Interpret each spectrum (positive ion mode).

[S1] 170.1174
strong (>30%): 170.1173 [C9H16NO2+ precursor] 152.0164 135.0804 [C9H11O+ loss of H2O + NH3] 125.0962 [C8H13O+ loss of CH3NO] 124.1122 [C8H14N+ loss of CH2O2] 107.0858 [C8H11+ loss of CH5NO2] 97.1016 [C7H13+ loss of C2H3NO2] 83.0861 [C6H11+ loss of C3H5NO2] 79.0548 [C6H7+ loss of C3H9NO2]
medium (5-30%): 153.0909 [C9H13O2+ loss of NH3] 152.1066 [C9H14NO+ loss of H2O] 142.1227 [C8H16NO+ loss of CO] 124.0840 124.0217 117.0700 [C9H9+ loss of 2 H2O + NH3] 112.0839 111.0807 [C7H11O+ loss of C2H5NO] 110.0685 109.1015 [C8H13+ loss of CH3NO2] 109.0651 [C7H9O+ loss of C2H7NO] 100.1124 [C6H14N+ loss of C3H2O2] 100.0762 [C5H10NO+ loss of C4H6O] 96.0894 93.0703 [C7H9+ loss of C2H7NO2] 91.0547 [C7H7+ loss of C2H9NO2] 86.0606 [C4H8NO+ loss of C5H8O] 82.0736 81.0705 [C6H9+ loss of C3H7NO2]
Result: Composition C9H16NO2+; not identified further. (p = 1.00). RT 239 s.

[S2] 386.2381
strong (>30%): 351.1440 333.1336 133.0860 [C6H13O3+] 117.0549 [C5H9O3+] 113.0600 [C6H9O2+] 103.0394 [C4H7O3+] 89.0602 [C4H9O2+] 87.0446 [C4H7O2+]
medium (5-30%): 369.1556 369.1171 351.1068 333.0965 323.1493 323.1126 315.1231 305.1385 305.1022 287.1282 287.0921 283.1750 [C12H27O7+] 269.1174 259.1332 245.1174 241.1220 227.1070 215.1065 177.1122 [C8H17O4+] 131.0703 [C6H11O3+]
Result: Likely formula C16H32O9 ([M+NH4]+, ion C16H36NO9+). (p = 0.96). RT 242 s.

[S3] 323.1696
strong (>30%): 217.1069 [C10H17O5+] 173.0810 [C8H13O4+] 155.0703 [C8H11O3+] 111.0443 [C6H7O2+]
medium (5-30%): 305.1432 288.1519 270.1411 261.1329 [C12H21O6+ loss of C2H6O2] 230.1102 212.0999 199.0962 154.0579 153.0547 [C8H9O3+] 129.0547 [C6H9O3+] 125.0597 [C7H9O2+] 113.0600 [C6H9O2+] 101.0601 [C5H9O2+] 83.0498 [C5H7O+]
weak (<5%): 306.1332 305.1047 287.1291 277.1063 259.1314 259.0937 231.1011 170.0895 145.1012 [C11H13+] 109.0650
Result: Composition C14H27O8+; not identified further. (p = 1.00). RT 244 s.

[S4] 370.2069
strong (>30%): 335.1696 [C15H27O8+ loss of H2O + NH3] 277.1282 [C12H21O7+ loss of C3H11NO2] 145.0496 [C6H9O4+] 101.0237 [C4H5O3+] 89.0602 [C4H9O2+]
medium (5-30%): 353.1605 353.1230 335.1117 317.1385 317.1016 307.1172 289.1431 289.1070 233.1009 203.0911 [C9H15O5+] 189.0758 [C8H13O5+] 185.0810 [C9H13O4+] 177.1124 [C8H17O4+] 159.0653 [C7H11O4+] 141.0547 [C7H9O3+] 133.0860 [C6H13O3+] 113.0600 [C6H9O2+] 99.0445 [C5H7O2+]
weak (<5%): 271.1328 247.1159 243.1015 143.0704 [C7H11O3+] 111.0445
Result: Likely formula C15H28O9 ([M+NH4]+, ion C15H32NO9+). (p = 0.98). RT 245 s.

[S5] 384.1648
strong (>30%): 367.1399 [C18H23O8+ loss of NH3] 349.1657 349.1290 [C18H21O7+ loss of H2O + NH3] 331.1552 331.1181 [C18H19O6+ loss of 2 H2O + NH3] 321.1341 [C17H21O6+ loss of CH5NO2] 303.1234 [C17H19O5+ loss of CH7NO3] 285.1125 [C17H17O4+ loss of CH9NO4]
medium (5-30%): 384.1625 [C18H26NO8+ precursor] 367.1763 366.1576 313.1441 313.1072 [C18H17O5+ loss of H9NO3] 303.1587 285.1487 275.1281 [C16H19O4+] 261.1119 [C15H17O4+] 259.1331 [C16H19O3+] 257.1175 [C16H17O3+] 243.1380 [C16H19O2+] 243.1015 [C15H15O3+] 241.1226 [C16H17O2+] 239.1071 [C16H15O2+] 229.1218 [C15H17O2+] 215.1072 [C14H15O2+] 201.0913 [C13H13O2+] 189.0904 [C12H13O2+] 157.1011 [C12H13+]
Result: Composition C18H26NO8+; not identified further. (p = 1.00). RT 246 s.

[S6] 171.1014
strong (>30%): 125.0962 [C8H13O+ loss of CH2O2] 111.0808 [C7H11O+ loss of C2H4O2] 107.0859 [C8H11+ loss of CH2O2 + H2O] 93.0704 [C7H9+ loss of C2H6O3] 83.0861 [C6H11+ loss of C3H4O3]
medium (5-30%): 171.1013 [C9H15O3+ precursor] 153.0910 [C9H13O2+ loss of H2O] 100.1125
weak (<5%): 135.0805 97.0653 95.0496 91.0547 83.0497 79.0548
Result: Likely formula C9H14O3 ([M+H]+, ion C9H15O3+). Likely class: Lactones. (p = 0.91). RT 252 s.

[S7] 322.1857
strong (>30%): 287.1487 [C14H23O6+ loss of H2O + NH3] 269.1382 [C14H21O5+ loss of 2 H2O + NH3] 229.1069 [C11H17O5+ loss of C3H11NO2] 211.0964 [C11H15O4+] 169.0858 [C9H13O3+] 153.0546 [C8H9O3+] 125.0598 [C7H9O2+] 113.0599 [C6H9O2+]
medium (5-30%): 107.0494 [C7H7O+] 81.0704 [C6H9+]
weak (<5%): 165.0909 [C10H13O2+] 111.0443 97.0652 79.0548 [C6H7+]
Result: Likely formula C14H24O7 ([M+NH4]+, ion C14H28NO7+). (p = 0.98). RT 252 s.

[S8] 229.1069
strong (>30%): 229.1067 [C11H17O5+ precursor] 169.0860 [C9H13O3+ loss of C2H4O2] 153.0546 [C8H9O3+ loss of C3H8O2] 125.0599 [C7H9O2+]
medium (5-30%): 211.0962 [C11H15O4+ loss of H2O] 199.1330 193.0862 [C11H13O3+ loss of 2 H2O] 183.1017 [C10H15O3+ loss of CH2O2] 173.1649 165.0909 [C10H13O2+ loss of CH2O2 + H2O] 156.1384 151.0754 [C9H11O2+ loss of C2H6O3] 137.0961 [C9H13O+ loss of C2H4O4] 125.0961 [C8H13O+] 123.0807 [C8H11O+] 121.1013 [C9H13+] 119.0857 [C9H11+] 113.0600 [C6H9O2+] 111.0443 [C6H7O2+] 109.0653 [C7H9O+] 107.0858 [C8H11+] 107.0495 [C7H7O+] 100.1125 97.0652 [C6H9O+] 95.0860 [C7H11+] 83.0498 [C5H7O+] 81.0705 [C6H9+] 79.0548 [C6H7+]
Result: Composition C11H17O5+; not identified further. (p = 1.00). RT 253 s.

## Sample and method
Source given for the study: environmental samples
Instrument: Q Exactive
Sample: depth (m): 12.1; extract: solid phase extraction (PPL), methanol elution; material: seawater dissolved organic matter; setting: nearshore; method: C18 reverse phase, Q Exactive
Data set: DOM samples from Aruba 2019
MassIVE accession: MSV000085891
